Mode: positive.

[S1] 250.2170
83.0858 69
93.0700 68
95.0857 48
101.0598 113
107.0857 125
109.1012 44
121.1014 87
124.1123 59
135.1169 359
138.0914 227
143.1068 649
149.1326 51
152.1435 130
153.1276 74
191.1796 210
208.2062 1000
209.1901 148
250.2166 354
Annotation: Composition C16H28NO+; not identified further. Elutes at 566 s.
Peak formulas, by exact mass: 83.0858 C6H11+ | 93.0700 C7H9+ | 95.0857 C7H11+ | 107.0857 C8H11+ | 109.1012 C8H13+ | 121.1014 C9H13+ | 124.1123 C8H14N+ | 135.1169 C10H15+ | 138.0914 C8H12NO+ | 149.1326 C11H17+ | 152.1435 C10H18N+ | 153.1276 C10H17O+ | 191.1796 C14H23+ | 208.2062 C14H26N+ | 209.1901 C14H25O+ | 250.2166 precursor

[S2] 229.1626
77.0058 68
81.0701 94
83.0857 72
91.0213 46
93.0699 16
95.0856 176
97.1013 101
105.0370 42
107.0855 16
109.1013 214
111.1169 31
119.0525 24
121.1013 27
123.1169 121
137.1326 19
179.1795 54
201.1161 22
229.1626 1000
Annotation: Likely formula C13H24OS ([M+H]+, ion C13H25OS+). Elutes at 556 s.
Peak formulas, by exact mass: 77.0058 C2H5OS+ | 81.0701 C6H9+ | 83.0857 C6H11+ | 91.0213 C3H7OS+ | 93.0699 C7H9+ | 95.0856 C7H11+ | 97.1013 C7H13+ | 105.0370 C4H9OS+ | 107.0855 C8H11+ | 109.1013 C8H13+ | 111.1169 C8H15+ | 119.0525 C5H11OS+ | 121.1013 C9H13+ | 123.1169 C9H15+ | 137.1326 C10H17+ | 179.1795 C13H23+ | 229.1626 precursor

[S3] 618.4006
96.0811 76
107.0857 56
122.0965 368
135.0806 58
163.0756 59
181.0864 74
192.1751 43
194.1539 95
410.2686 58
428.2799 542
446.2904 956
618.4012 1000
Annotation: Ion formula probably C35H56NO8+. Elutes at 537 s.
Peak formulas, by exact mass: 96.0811 C6H10N+ | 107.0857 C8H11+ | 122.0965 C8H12N+ | 135.0806 C9H11O+ | 163.0756 C10H11O2+ | 181.0864 C10H13O3+ | 192.1751 C13H22N+ | 194.1539 C12H20NO+ | 410.2686 C26H36NO3+ | 428.2799 C26H38NO4+ | 446.2904 C26H40NO5+ | 618.4012 precursor

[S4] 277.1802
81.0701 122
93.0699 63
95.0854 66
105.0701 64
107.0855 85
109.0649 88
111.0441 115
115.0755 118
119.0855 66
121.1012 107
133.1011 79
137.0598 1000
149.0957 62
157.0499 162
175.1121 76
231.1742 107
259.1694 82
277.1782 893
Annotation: Not annotated. Elutes at 536 s.

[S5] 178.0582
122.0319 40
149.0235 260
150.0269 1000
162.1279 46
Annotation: No annotation. Elutes at 542 s.

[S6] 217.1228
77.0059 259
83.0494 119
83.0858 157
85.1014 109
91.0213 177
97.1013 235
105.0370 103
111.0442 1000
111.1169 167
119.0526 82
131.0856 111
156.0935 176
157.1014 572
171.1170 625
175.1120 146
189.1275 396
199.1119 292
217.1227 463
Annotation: Composition C14H17O2+; not identified further. Elutes at 540 s.
Peak formulas, by exact mass: 83.0494 C5H7O+ | 83.0858 C6H11+ | 85.1014 C6H13+ | 97.1013 C7H13+ | 111.0442 C6H7O2+ | 131.0856 C10H11+ | 156.0935 C12H12+• | 157.1014 C12H13+ | 171.1170 C13H15+ | 175.1120 C12H15O+ | 189.1275 C13H17O+ | 199.1119 C14H15O+ | 217.1227 precursor

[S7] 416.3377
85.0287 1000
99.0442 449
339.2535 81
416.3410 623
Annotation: [M+H]+ of CAR 16:0;O, C23H45NO5 (rule-based lipid annotation). Elutes at 541 s.
Peak formulas, by exact mass: 85.0287 C4H5O2+ | 99.0442 C5H7O2+ | 339.2535 C20H35O4+ | 416.3410 precursor

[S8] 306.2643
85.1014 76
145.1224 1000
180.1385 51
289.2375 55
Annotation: Ion formula probably C16H36NO4+. Elutes at 562 s.
Peak formulas, by exact mass: 85.1014 C6H13+ | 145.1224 C8H17O2+ | 289.2375 C16H33O4+

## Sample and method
Source given for the study: environmental samples
Mass spectrometer: Q Exactive
Preparation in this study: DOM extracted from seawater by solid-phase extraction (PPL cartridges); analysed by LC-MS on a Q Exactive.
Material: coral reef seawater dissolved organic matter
Setting: coral reef
Method: Q Exactive LC-MS
Extract: solid-phase extraction (PPL)
Study: DOM - Curacao Coral Reef
Accession: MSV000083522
